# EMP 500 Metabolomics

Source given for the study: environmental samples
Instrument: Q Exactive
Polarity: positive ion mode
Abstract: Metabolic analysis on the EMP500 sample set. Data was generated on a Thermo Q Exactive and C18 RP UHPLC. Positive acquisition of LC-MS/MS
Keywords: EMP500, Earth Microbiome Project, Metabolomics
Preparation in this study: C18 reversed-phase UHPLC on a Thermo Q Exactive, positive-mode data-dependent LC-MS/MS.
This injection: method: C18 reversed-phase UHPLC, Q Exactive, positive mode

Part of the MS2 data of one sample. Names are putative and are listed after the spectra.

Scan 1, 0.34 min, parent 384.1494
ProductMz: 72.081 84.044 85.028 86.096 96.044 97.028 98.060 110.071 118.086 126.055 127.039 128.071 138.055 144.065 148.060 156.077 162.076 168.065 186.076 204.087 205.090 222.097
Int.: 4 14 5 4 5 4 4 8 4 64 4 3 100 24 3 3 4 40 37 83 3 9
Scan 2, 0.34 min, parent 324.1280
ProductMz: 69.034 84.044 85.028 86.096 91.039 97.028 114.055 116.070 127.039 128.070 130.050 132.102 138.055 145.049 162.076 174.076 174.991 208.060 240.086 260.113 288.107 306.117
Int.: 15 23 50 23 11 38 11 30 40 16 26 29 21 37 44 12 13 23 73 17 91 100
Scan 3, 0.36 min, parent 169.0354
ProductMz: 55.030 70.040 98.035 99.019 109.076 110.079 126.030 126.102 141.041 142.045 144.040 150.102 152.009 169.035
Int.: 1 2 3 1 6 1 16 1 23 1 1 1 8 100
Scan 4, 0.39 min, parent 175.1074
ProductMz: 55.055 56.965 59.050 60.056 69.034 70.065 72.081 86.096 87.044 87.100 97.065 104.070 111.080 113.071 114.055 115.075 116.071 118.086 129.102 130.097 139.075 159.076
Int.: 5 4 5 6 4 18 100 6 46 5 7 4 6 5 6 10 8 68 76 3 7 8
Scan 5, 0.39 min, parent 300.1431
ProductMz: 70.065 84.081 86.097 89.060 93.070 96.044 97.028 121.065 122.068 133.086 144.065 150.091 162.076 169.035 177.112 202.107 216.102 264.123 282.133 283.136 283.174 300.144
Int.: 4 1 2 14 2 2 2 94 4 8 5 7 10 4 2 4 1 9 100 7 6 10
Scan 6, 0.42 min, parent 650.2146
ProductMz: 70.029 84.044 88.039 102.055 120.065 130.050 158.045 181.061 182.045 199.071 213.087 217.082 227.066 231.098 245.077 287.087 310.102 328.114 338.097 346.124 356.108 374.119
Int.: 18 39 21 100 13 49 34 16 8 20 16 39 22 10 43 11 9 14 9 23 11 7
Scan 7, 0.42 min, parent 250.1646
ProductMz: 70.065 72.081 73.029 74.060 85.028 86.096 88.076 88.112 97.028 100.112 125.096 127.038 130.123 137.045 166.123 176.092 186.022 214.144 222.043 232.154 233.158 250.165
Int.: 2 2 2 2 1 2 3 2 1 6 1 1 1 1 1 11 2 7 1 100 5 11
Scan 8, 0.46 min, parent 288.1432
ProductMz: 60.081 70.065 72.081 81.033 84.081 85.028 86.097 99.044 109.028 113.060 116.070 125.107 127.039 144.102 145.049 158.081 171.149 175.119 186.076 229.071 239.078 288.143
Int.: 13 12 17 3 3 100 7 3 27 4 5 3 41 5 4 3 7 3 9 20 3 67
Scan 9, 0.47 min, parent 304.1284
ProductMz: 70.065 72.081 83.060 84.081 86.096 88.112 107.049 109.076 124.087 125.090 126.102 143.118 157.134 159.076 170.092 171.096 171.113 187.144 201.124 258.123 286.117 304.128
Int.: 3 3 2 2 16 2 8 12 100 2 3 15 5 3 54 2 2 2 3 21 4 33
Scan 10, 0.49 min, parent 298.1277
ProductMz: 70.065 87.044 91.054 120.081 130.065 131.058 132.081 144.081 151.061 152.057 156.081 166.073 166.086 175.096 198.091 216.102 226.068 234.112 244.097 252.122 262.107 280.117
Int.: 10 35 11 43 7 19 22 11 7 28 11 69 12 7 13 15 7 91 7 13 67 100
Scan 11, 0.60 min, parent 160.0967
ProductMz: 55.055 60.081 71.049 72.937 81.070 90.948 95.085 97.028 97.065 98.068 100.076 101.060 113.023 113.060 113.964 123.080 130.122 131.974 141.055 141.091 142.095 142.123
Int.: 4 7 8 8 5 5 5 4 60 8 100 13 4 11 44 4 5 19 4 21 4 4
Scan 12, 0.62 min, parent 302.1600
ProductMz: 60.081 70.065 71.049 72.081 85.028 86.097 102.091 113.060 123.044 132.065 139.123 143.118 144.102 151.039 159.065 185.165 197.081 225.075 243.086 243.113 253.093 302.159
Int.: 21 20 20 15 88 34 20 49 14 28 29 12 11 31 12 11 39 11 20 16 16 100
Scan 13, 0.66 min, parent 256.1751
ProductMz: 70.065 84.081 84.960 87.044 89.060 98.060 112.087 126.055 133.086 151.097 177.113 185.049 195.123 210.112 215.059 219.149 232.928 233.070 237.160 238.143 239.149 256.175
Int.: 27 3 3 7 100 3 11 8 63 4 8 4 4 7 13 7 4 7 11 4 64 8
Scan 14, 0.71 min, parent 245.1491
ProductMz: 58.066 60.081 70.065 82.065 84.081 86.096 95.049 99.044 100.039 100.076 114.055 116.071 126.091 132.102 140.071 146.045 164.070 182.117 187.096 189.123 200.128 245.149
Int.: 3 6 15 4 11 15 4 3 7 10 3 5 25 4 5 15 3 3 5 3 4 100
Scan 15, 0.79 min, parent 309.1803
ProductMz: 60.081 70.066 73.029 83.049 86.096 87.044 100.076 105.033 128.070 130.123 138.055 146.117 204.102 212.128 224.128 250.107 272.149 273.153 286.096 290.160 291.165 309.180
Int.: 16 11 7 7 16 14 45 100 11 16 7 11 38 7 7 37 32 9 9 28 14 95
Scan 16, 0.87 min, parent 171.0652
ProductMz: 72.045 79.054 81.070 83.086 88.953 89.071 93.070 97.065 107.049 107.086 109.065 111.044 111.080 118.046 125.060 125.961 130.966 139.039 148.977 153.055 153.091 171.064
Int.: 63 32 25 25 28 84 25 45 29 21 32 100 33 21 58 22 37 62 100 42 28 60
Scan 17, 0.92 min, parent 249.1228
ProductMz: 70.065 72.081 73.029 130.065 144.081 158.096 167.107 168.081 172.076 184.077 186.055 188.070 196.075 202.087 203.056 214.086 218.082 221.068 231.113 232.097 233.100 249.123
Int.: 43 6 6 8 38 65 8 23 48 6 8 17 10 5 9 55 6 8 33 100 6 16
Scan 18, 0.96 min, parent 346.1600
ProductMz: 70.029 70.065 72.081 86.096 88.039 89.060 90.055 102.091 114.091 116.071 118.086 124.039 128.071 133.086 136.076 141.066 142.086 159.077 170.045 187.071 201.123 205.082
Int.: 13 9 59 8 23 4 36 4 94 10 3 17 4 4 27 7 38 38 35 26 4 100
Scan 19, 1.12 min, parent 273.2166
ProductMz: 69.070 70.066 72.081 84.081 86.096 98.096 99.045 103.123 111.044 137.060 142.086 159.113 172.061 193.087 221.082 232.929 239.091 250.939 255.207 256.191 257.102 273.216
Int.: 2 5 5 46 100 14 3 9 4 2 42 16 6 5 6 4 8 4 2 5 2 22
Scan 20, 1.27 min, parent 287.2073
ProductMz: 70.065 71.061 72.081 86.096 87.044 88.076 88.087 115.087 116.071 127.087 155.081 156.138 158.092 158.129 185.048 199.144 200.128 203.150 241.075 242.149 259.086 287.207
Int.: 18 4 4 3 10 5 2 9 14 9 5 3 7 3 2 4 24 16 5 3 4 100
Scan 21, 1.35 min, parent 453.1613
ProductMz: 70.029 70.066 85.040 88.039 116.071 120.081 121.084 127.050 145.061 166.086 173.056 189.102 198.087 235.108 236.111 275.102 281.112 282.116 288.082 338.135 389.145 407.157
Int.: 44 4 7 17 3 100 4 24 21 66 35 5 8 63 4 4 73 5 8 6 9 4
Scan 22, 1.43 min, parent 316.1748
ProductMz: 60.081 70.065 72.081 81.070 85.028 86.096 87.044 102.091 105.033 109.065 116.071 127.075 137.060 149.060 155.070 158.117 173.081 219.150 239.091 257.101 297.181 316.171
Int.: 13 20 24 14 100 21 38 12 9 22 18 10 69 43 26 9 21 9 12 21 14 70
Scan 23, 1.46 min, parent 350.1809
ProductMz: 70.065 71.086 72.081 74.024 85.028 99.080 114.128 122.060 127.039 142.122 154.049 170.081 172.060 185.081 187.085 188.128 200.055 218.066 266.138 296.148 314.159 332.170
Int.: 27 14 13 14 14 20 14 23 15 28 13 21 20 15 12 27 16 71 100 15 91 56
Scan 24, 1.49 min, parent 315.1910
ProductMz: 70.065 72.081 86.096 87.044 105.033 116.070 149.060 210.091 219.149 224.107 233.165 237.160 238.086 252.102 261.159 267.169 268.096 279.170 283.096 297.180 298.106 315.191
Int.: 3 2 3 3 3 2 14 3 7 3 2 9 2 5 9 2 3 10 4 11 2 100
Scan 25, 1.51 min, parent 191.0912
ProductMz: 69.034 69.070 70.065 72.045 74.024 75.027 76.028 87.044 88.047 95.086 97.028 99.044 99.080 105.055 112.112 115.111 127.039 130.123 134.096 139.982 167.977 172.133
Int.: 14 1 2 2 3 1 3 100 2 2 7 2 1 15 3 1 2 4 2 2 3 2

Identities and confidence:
1 (384.1494): Gal.beta.1-4GlcNAc, CC(=O)NC1C(O)OC(CO)C(OC2OC(CO)C(O)C(O)C2O)C1O or a close isomer (C14H25NO11, [M+H]+). Likely class: Organooxygen compounds.
Assigned peaks: m/z 84.044 C4H6NO+ | m/z 85.028 C4H5O2+ | m/z 86.096 C5H12N+ | m/z 96.044 C5H6NO+ | m/z 97.028 C5H5O2+ | m/z 126.055 C6H8NO2+ | m/z 127.039 C6H7O3+ | m/z 138.055 C7H8NO2+ | m/z 144.065 C6H10NO3+ | m/z 162.076 C6H12NO4+ | m/z 168.065 C8H10NO3+ | m/z 186.076 C8H12NO4+ | m/z 204.087 C8H14NO5+ | m/z 222.097 C8H16NO6+
Candidates for C14H25NO11 [M+H]+, with the chance of each: Gal.beta.1-4GlcNAc, CC(=O)NC1C(O)OC(CO)C(OC2OC(CO)C(O)C(O)C2O)C1O (0.27) | Glycan Lacto-N-biose, CC(=O)NC1C(O)OC(CO)C(O)C1OC1OC(CO)C(O)C(O)C1O (0.14) | beta-Galp-(1->6)-GlcNAcp, CC(=O)NC1C(O)OC(COC2OC(CO)C(O)C(O)C2O)C(O)C1O (0.07) | beta-GalpNAc-(1->2)-Galp, CC(=O)NC1C(OC2C(O)OC(CO)C(O)C2O)OC(CO)C(O)C1O (0.03) | other (0.49)
2 (324.1280): The ion is C12H22NO9+.
Assigned peaks: m/z 69.034 C4H5O+ | m/z 84.044 C4H6NO+ | m/z 85.028 C4H5O2+ | m/z 86.096 C5H12N+ | m/z 91.039 C3H7O3+ | m/z 97.028 C5H5O2+ | m/z 114.055 C5H8NO2+ | m/z 116.070 C5H10NO2+ | m/z 127.039 C6H7O3+ | m/z 128.070 C6H10NO2+ | m/z 130.050 C5H8NO3+ | m/z 132.102 C6H14NO2+ | m/z 138.055 C7H8NO2+ | m/z 145.049 C6H9O4+ | m/z 162.076 C6H12NO4+ | m/z 174.076 C7H12NO4+ | m/z 208.060 C10H10NO4+ | m/z 240.086 C11H14NO5+ loss of CH8O4 | m/z 260.113 C11H18NO6+ loss of CH2O2 + H2O | m/z 288.107 C12H18NO7+ loss of 2 H2O | m/z 306.117 C12H20NO8+ loss of H2O
3 (169.0354): Neutral formula C5H4N4O3 ([M+H]+); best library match Uric acid, SMILES O=c1[nH]c(=O)c2[nH]c(=O)[nH]c2[nH]1. Stereochemistry is not determined. Class: Organoheterocyclic compounds / Imidazopyrimidines.
Assigned peaks: m/z 98.035 C3H4N3O+ loss of C2HNO2 | m/z 99.019 C3H3N2O2+ loss of C2H2N2O | m/z 126.030 C4H4N3O2+ loss of HNCO | m/z 141.041 C4H5N4O2+ loss of CO | m/z 169.035 C5H5N4O3+ (precursor)
4 (175.1074): Tentative: Gly-Val (C7H14N2O3, [M+H]+), CC(C)C(NC(=O)CN)C(=O)O, or a close isomer. Belongs to Carboxylic acids and derivatives.
Assigned peaks: m/z 55.055 C4H7+ | m/z 70.065 C4H8N+ | m/z 72.081 C4H10N+ | m/z 86.096 C5H12N+ loss of C2H3NO3 | m/z 87.044 C4H7O2+ loss of C3H8N2O | m/z 104.070 C4H10NO2+ loss of C3H5NO | m/z 113.071 C5H9N2O+ loss of C2H6O2 | m/z 114.055 C5H8NO2+ loss of C2H7NO | m/z 116.071 C5H10NO2+ loss of C2H5NO | m/z 118.086 C5H12NO2+ loss of C2H3NO | m/z 129.102 C6H13N2O+ loss of CH2O2 | m/z 159.076 C6H11N2O3+ loss of CH4
5 (300.1431): C14H22NO6+; most likely C14H21NO6 as [M+H]+. No structure assigned.
Assigned peaks: m/z 70.065 C4H8N+ | m/z 89.060 C4H9O2+ | m/z 121.065 C8H9O+ | m/z 133.086 C6H13O3+ | m/z 144.065 C6H10NO3+ | m/z 150.091 C9H12NO+ | m/z 162.076 C6H12NO4+ | m/z 264.123 C14H18NO4+ loss of 2 H2O | m/z 282.133 C14H20NO5+ loss of H2O | m/z 300.144 C14H22NO6+ (precursor)
Candidates for C14H21NO6 [M+H]+, with the chance of each: Oc1ccc(CCNCC2(O)OCC(O)C(O)C2O)cc1 (in silico) (0.06) | OCC1OC(O)(CNCCc2ccc(O)cc2)C(O)C1O (in silico) (0.05) | other (0.89)
6 (650.2146): C24H36N5O16+; most likely C24H35N5O16 as [M+H]+. No structure assigned.
Assigned peaks: m/z 70.029 C3H4NO+ | m/z 84.044 C4H6NO+ | m/z 88.039 C3H6NO2+ | m/z 102.055 C4H8NO2+ | m/z 120.065 C4H10NO3+ | m/z 130.050 C5H8NO3+ | m/z 158.045 C6H8NO4+ | m/z 181.061 C8H9N2O3+ | m/z 182.045 C8H8NO4+ | m/z 199.071 C8H11N2O4+ | m/z 213.087 C9H13N2O4+ | m/z 217.082 C8H13N2O5+ | m/z 227.066 C9H11N2O5+ | m/z 231.098 C9H15N2O5+ | m/z 245.077 C9H13N2O6+ | m/z 287.087 C11H15N2O7+ | m/z 310.102 C13H16N3O6+ | m/z 328.114 C13H18N3O7+ | m/z 338.097 C14H16N3O7+ | m/z 346.124 C13H20N3O8+ | m/z 356.108 C14H18N3O8+ | m/z 374.119 C14H20N3O9+
Candidates for C24H35N5O16 [M+H]+, with the chance of each: CC(=O)NC(CC(=O)O)C(=O)NC(CCC(=O)O)C(=O)NC(CC(=O)O)C(=O)NC(CCC(=O)O)C(=O)NC(C(=O)O)C(C)O (in silico) (0.19) | other (0.81)
7 (250.1646): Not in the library, but it fragments like *NC(C=O)C(O)C(O)C(O)CO with * = one 10:1 alkyl chain offset by -68.0626 = -C5H8. 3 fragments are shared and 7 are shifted. Likely C11H23NO5, observed as [M+H]+. Treat the relationship as a lead only.
Assigned peaks: m/z 70.065 C4H8N+ | m/z 74.060 C3H8NO+ | m/z 85.028 C4H5O2+ | m/z 86.096 C5H12N+ | m/z 88.112 C5H14N+ | m/z 100.112 C6H14N+ | m/z 130.123 C7H16NO+ | m/z 166.123 C10H16NO+ loss of CH8O4 | m/z 176.092 C7H14NO4+ loss of C4H10O | m/z 214.144 C11H20NO3+ loss of 2 H2O | m/z 232.154 C11H22NO4+ loss of H2O | m/z 250.165 C11H24NO5+ (precursor)
8 (288.1432): The ion is C13H22NO6+. Likely class: Fatty Acyls.
Assigned peaks: m/z 60.081 C3H10N+ | m/z 70.065 C4H8N+ | m/z 72.081 C4H10N+ | m/z 85.028 C4H5O2+ | m/z 86.097 C5H12N+ | m/z 109.028 C6H5O2+ | m/z 116.070 C5H10NO2+ | m/z 127.039 C6H7O3+ | m/z 144.102 C7H14NO2+ | m/z 145.049 C6H9O4+ | m/z 186.076 C8H12NO4+ | m/z 229.071 C10H13O6+ loss of C3H9N | m/z 288.143 C13H22NO6+ (precursor)
9 (304.1284): C15H18N3O4+; most likely C15H17N3O4 as [M+H]+. No structure assigned. Likely class: Carboxylic acids and derivatives.
Assigned peaks: m/z 86.096 C5H12N+ | m/z 107.049 C7H7O+ | m/z 109.076 C6H9N2+ | m/z 124.087 C6H10N3+ | m/z 170.092 C7H12N3O2+ | m/z 258.123 C14H16N3O2+ loss of CH2O2 | m/z 304.128 C15H18N3O4+ (precursor)
Candidates for C15H17N3O4 [M+H]+, with the chance of each: Cn1cncc1CC(NC(=O)Cc1ccc(O)cc1)C(=O)O (in silico) (0.19) | other (0.81)
10 (298.1277): C14H20NO6+; most likely C14H19NO6 as [M+H]+. No structure assigned. Likely class: Carboxylic acids and derivatives.
Assigned peaks: m/z 70.065 C4H8N+ | m/z 87.044 C4H7O2+ | m/z 91.054 C7H7+ | m/z 120.081 C8H10N+ | m/z 130.065 C9H8N+ | m/z 132.081 C9H10N+ | m/z 144.081 C10H10N+ | m/z 156.081 C11H10N+ | m/z 166.086 C9H12NO2+ | m/z 175.096 C8H15O4+ | m/z 198.091 C13H12NO+ | m/z 216.102 C13H14NO2+ loss of CH6O4 | m/z 234.112 C13H16NO3+ loss of CH2O2 + H2O | m/z 244.097 C14H14NO3+ loss of 3 H2O | m/z 252.122 C13H18NO4+ loss of CH2O2 | m/z 262.107 C14H16NO4+ loss of 2 H2O | m/z 280.117 C14H18NO5+ loss of H2O
Candidates for C14H19NO6 [M+H]+, with the chance of each: O=C(O)C(Cc1ccccc1)NCC(=O)C(O)C(O)CO (0.17) | O=C(O)C(Cc1ccccc1)NCC1(O)OCC(O)C1O (0.14) | other (0.69)
11 (160.0967): C7H14NO3+; most likely C7H13NO3 as [M+H]+. No structure assigned.
Assigned peaks: m/z 55.055 C4H7+ | m/z 60.081 C3H10N+ | m/z 71.049 C4H7O+ loss of C3H7NO2 | m/z 81.070 C6H9+ loss of CH5NO3 | m/z 97.065 C6H9O+ loss of CH5NO2 | m/z 100.076 C5H10NO+ loss of C2H4O2 | m/z 101.060 C5H9O2+ loss of C2H5NO | m/z 113.060 C6H9O2+ loss of CH5NO
Candidates for C7H13NO3 [M+H]+, with the chance of each: C2:0 N-Acyl 5-aminovaleric acid, CC(=O)NCCCCC(=O)O (0.10) | other (0.90)
12 (302.1600): CAR 7:2;O2, C14H23NO6, [M+H]+; acylcarnitine by its class-specific fragments. The places of the oxygens and of any double bond are not determined.
Assigned peaks: m/z 60.081 C3H10N+ | m/z 70.065 C4H8N+ | m/z 71.049 C4H7O+ | m/z 72.081 C4H10N+ | m/z 85.028 C4H5O2+ | m/z 86.097 C5H12N+ | m/z 102.091 C5H12NO+ | m/z 113.060 C6H9O2+ | m/z 123.044 C7H7O2+ | m/z 132.065 C5H10NO3+ | m/z 144.102 C7H14NO2+ | m/z 151.039 C8H7O3+ | m/z 159.065 C7H11O4+ | m/z 197.081 C10H13O4+ | m/z 225.075 C11H13O5+ loss of C3H11NO | m/z 243.086 C11H15O6+ loss of C3H9N | m/z 302.159 C14H24NO6+ (precursor)
13 (256.1751): The ion is C10H26NO6+. Likely class: Organooxygen compounds.
Assigned peaks: m/z 87.044 C4H7O2+ | m/z 89.060 C4H9O2+ | m/z 133.086 C6H13O3+ | m/z 151.097 C6H15O4+ | m/z 177.113 C8H17O4+ loss of C2H9NO2 | m/z 239.149 C10H23O6+ loss of NH3 | m/z 256.175 C10H26NO6+ (precursor)
14 (245.1491): The ion is C11H21N2O4+.
Assigned peaks: m/z 58.066 C3H8N+ | m/z 60.081 C3H10N+ | m/z 70.065 C4H8N+ | m/z 82.065 C5H8N+ | m/z 84.081 C5H10N+ | m/z 86.096 C5H12N+ | m/z 95.049 C6H7O+ | m/z 99.044 C5H7O2+ | m/z 100.039 C4H6NO2+ | m/z 100.076 C5H10NO+ | m/z 114.055 C5H8NO2+ | m/z 116.071 C5H10NO2+ | m/z 126.091 C7H12NO+ | m/z 132.102 C6H14NO2+ | m/z 140.071 C7H10NO2+ | m/z 146.045 C5H8NO4+ loss of C6H13N | m/z 164.070 C9H10NO2+ loss of C2H11NO2 | m/z 182.117 C10H16NO2+ loss of CH5NO2 | m/z 187.096 C9H15O4+ loss of C2H6N2 | m/z 189.123 C8H17N2O3+ loss of C3H4O | m/z 200.128 C10H18NO3+ loss of CH3NO | m/z 245.149 C11H21N2O4+ (precursor)
15 (309.1803): The ion is C16H25N2O4+.
Assigned peaks: m/z 60.081 C3H10N+ | m/z 70.066 C4H8N+ | m/z 73.029 C3H5O2+ | m/z 83.049 C5H7O+ | m/z 86.096 C5H12N+ | m/z 87.044 C4H7O2+ | m/z 100.076 C5H10NO+ | m/z 105.033 C7H5O+ | m/z 128.070 C6H10NO2+ | m/z 130.123 C7H16NO+ | m/z 138.055 C7H8NO2+ | m/z 146.117 C7H16NO2+ | m/z 204.102 C12H14NO2+ | m/z 212.128 C11H18NO3+ loss of C5H7NO | m/z 224.128 C12H18NO3+ loss of C4H7NO | m/z 250.107 C13H16NO4+ loss of C3H9N | m/z 309.180 C16H25N2O4+ (precursor)
16 (171.0652): C8H11O4+; most likely C8H10O4 as [M+H]+. No structure assigned.
Assigned peaks: m/z 79.054 C6H7+ loss of C2H4O4 | m/z 81.070 C6H9+ loss of C2H2O4 | m/z 83.086 C6H11+ loss of C2O4 | m/z 93.070 C7H9+ loss of CH2O4 | m/z 97.065 C6H9O+ loss of C2H2O3 | m/z 107.049 C7H7O+ loss of CH2O2 + H2O | m/z 109.065 C7H9O+ loss of CH2O3 | m/z 111.044 C6H7O2+ loss of C2H4O2 | m/z 125.060 C7H9O2+ loss of CH2O2 | m/z 139.039 C7H7O3+ loss of CH4O | m/z 153.055 C8H9O3+ loss of H2O | m/z 171.064 C8H11O4+ (precursor)
17 (249.1228): C13H17N2O3+; most likely C13H16N2O3 as [M+H]+. No structure assigned.
Assigned peaks: m/z 70.065 C4H8N+ | m/z 72.081 C4H10N+ | m/z 73.029 C3H5O2+ | m/z 130.065 C9H8N+ | m/z 144.081 C10H10N+ | m/z 158.096 C11H12N+ loss of C2H5NO3 | m/z 167.107 C10H15O2+ loss of C3H2N2O | m/z 168.081 C12H10N+ loss of CH7NO3 | m/z 172.076 C11H10NO+ loss of C2H7NO2 | m/z 186.055 C11H8NO2+ loss of C2H9NO | m/z 188.070 C11H10NO2+ loss of C2H7NO | m/z 196.075 C13H10NO+ loss of 2 H2O + NH3 | m/z 214.086 C13H12NO2+ loss of H2O + NH3 | m/z 218.082 C12H12NO3+ loss of CH5N | m/z 231.113 C13H15N2O2+ loss of H2O | m/z 232.097 C13H14NO3+ loss of NH3 | m/z 249.123 C13H17N2O3+ (precursor)
Candidates for C13H16N2O3 [M+H]+, with the chance of each: 2-amino-3-[2-(2-hydroxyethyl)-1H-indol-3-yl]propanoic acid, NC(Cc1c(CCO)[nH]c2ccccc12)C(=O)O (0.19) | NC(CC12OCCC1Nc1ccccc12)C(=O)O (0.03) | NC(CC12CCOC1Nc1ccccc12)C(=O)O (0.03) | other (0.75)
18 (346.1600): C14H24N3O7+; most likely C14H23N3O7 as [M+H]+. No structure assigned. Likely class: Polypeptides.
Assigned peaks: m/z 70.029 C3H4NO+ | m/z 70.065 C4H8N+ | m/z 72.081 C4H10N+ | m/z 86.096 C5H12N+ | m/z 88.039 C3H6NO2+ | m/z 90.055 C3H8NO2+ | m/z 114.091 C6H12NO+ | m/z 116.071 C5H10NO2+ | m/z 124.039 C6H6NO2+ | m/z 136.076 C8H10NO+ | m/z 141.066 C6H9N2O2+ | m/z 142.086 C7H12NO2+ | m/z 159.077 C6H11N2O3+ | m/z 170.045 C7H8NO4+ | m/z 187.071 C7H11N2O4+ | m/z 205.082 C7H13N2O5+
Candidates for C14H23N3O7 [M+H]+, with the chance of each: CC(=O)NC(C(=O)NC(CC(=O)O)C(=O)NC(C)C(=O)O)C(C)C (in silico) (0.22) | CC(=O)NC(C(=O)NC(C)C(=O)NC(CC(=O)O)C(=O)O)C(C)C (0.03) | other (0.75)
19 (273.2166): C14H29N2O3+; most likely C14H28N2O3 as [M+H]+. No structure assigned.
Assigned peaks: m/z 70.066 C4H8N+ | m/z 72.081 C4H10N+ | m/z 84.081 C5H10N+ | m/z 86.096 C5H12N+ | m/z 98.096 C6H12N+ | m/z 103.123 C5H15N2+ | m/z 111.044 C6H7O2+ | m/z 142.086 C7H12NO2+ | m/z 159.113 C7H15N2O2+ | m/z 256.191 C14H26NO3+ loss of NH3 | m/z 273.216 C14H29N2O3+ (precursor)
20 (287.2073): C13H27N4O3+; most likely C13H26N4O3 as [M+H]+. No structure assigned. Likely class: Carboxylic acids and derivatives.
Assigned peaks: m/z 70.065 C4H8N+ | m/z 71.061 C3H7N2+ | m/z 72.081 C4H10N+ | m/z 86.096 C5H12N+ | m/z 87.044 C4H7O2+ | m/z 88.076 C4H10NO+ | m/z 88.087 C3H10N3+ | m/z 115.087 C5H11N2O+ | m/z 116.071 C5H10NO2+ | m/z 127.087 C6H11N2O+ | m/z 155.081 C7H11N2O2+ | m/z 156.138 C9H18NO+ | m/z 158.092 C6H12N3O2+ | m/z 158.129 C7H16N3O+ | m/z 199.144 C10H19N2O2+ loss of C3H8N2O | m/z 200.128 C10H18NO3+ loss of C3H9N3 | m/z 203.150 C8H19N4O2+ loss of C5H8O | m/z 242.149 C11H20N3O3+ loss of C2H7N | m/z 287.207 C13H27N4O3+ (precursor)
21 (453.1613): C19H25N4O9+; most likely C19H24N4O9 as [M+H]+. No structure assigned. Likely class: Polypeptides.
Assigned peaks: m/z 70.029 C3H4NO+ | m/z 85.040 C3H5N2O+ | m/z 88.039 C3H6NO2+ | m/z 120.081 C8H10N+ | m/z 127.050 C5H7N2O2+ | m/z 145.061 C5H9N2O3+ | m/z 166.086 C9H12NO2+ | m/z 173.056 C6H9N2O4+ | m/z 189.102 C11H13N2O+ | m/z 198.087 C8H12N3O3+ | m/z 235.108 C12H15N2O3+ | m/z 281.112 C13H17N2O5+ | m/z 288.082 C10H14N3O7+ | m/z 338.135 C15H20N3O6+ | m/z 389.145 C18H21N4O6+ loss of CH2O2 + H2O
Candidates for C19H24N4O9 [M+H]+, with the chance of each: NC(CC(=O)O)C(=O)NCC(=O)NC(CC(=O)O)C(=O)NC(Cc1ccccc1)C(=O)O (in silico) (0.13) | NC(CC(=O)O)C(=O)NCC(=O)NC(CC(=O)NC(Cc1ccccc1)C(=O)O)C(=O)O (in silico) (0.03) | other (0.84)
22 (316.1748): Fragments are those of a acylcarnitine. Mass fits CAR 8:2;O2, C15H25NO6, as [M+H]+.
Assigned peaks: m/z 60.081 C3H10N+ | m/z 70.065 C4H8N+ | m/z 72.081 C4H10N+ | m/z 81.070 C6H9+ | m/z 85.028 C4H5O2+ | m/z 86.096 C5H12N+ | m/z 87.044 C4H7O2+ | m/z 102.091 C5H12NO+ | m/z 105.033 C7H5O+ | m/z 109.065 C7H9O+ | m/z 116.071 C5H10NO2+ | m/z 127.075 C7H11O2+ | m/z 137.060 C8H9O2+ | m/z 149.060 C9H9O2+ | m/z 155.070 C8H11O3+ | m/z 158.117 C8H16NO2+ | m/z 173.081 C8H13O4+ | m/z 239.091 C12H15O5+ loss of C3H11NO | m/z 257.101 C12H17O6+ loss of C3H9N
23 (350.1809): C15H28NO8+; most likely C15H27NO8 as [M+H]+. No structure assigned.
Assigned peaks: m/z 70.065 C4H8N+ | m/z 71.086 C5H11+ | m/z 72.081 C4H10N+ | m/z 74.024 C2H4NO2+ | m/z 85.028 C4H5O2+ | m/z 99.080 C6H11O+ | m/z 114.128 C7H16N+ | m/z 122.060 C7H8NO+ | m/z 127.039 C6H7O3+ | m/z 142.122 C8H16NO+ | m/z 154.049 C7H8NO3+ | m/z 170.081 C8H12NO3+ | m/z 172.060 C7H10NO4+ | m/z 185.081 C9H13O4+ | m/z 188.128 C9H18NO3+ | m/z 218.066 C8H12NO6+ | m/z 266.138 C14H20NO4+ loss of CH8O4 | m/z 296.148 C15H22NO5+ loss of 3 H2O | m/z 314.159 C15H24NO6+ loss of 2 H2O | m/z 332.170 C15H26NO7+ loss of H2O
24 (315.1910): The ion is C15H27N2O5+.
Assigned peaks: m/z 70.065 C4H8N+ | m/z 72.081 C4H10N+ | m/z 86.096 C5H12N+ | m/z 87.044 C4H7O2+ | m/z 105.033 C7H5O+ | m/z 116.070 C5H10NO2+ | m/z 149.060 C9H9O2+ | m/z 219.149 C13H19N2O+ loss of C2H8O4 | m/z 233.165 C14H21N2O+ loss of CH6O4 | m/z 237.160 C13H21N2O2+ loss of C2H6O3 | m/z 261.159 C15H21N2O2+ loss of 3 H2O | m/z 267.169 C14H23N2O3+ loss of CH4O2 | m/z 279.170 C15H23N2O3+ loss of 2 H2O | m/z 297.180 C15H25N2O4+ loss of H2O | m/z 315.191 C15H27N2O5+ (precursor)
25 (191.0912): C8H15O5+; most likely C8H14O5 as [M+H]+. No structure assigned.
Assigned peaks: m/z 69.034 C4H5O+ | m/z 87.044 C4H7O2+ | m/z 97.028 C5H5O2+ loss of C3H10O3 | m/z 105.055 C4H9O3+ loss of C4H6O2
Candidates for C8H14O5 [M+H]+, with the chance of each: CC(O)CC(=O)OC(C)CC(=O)O (0.19) | other (0.81)
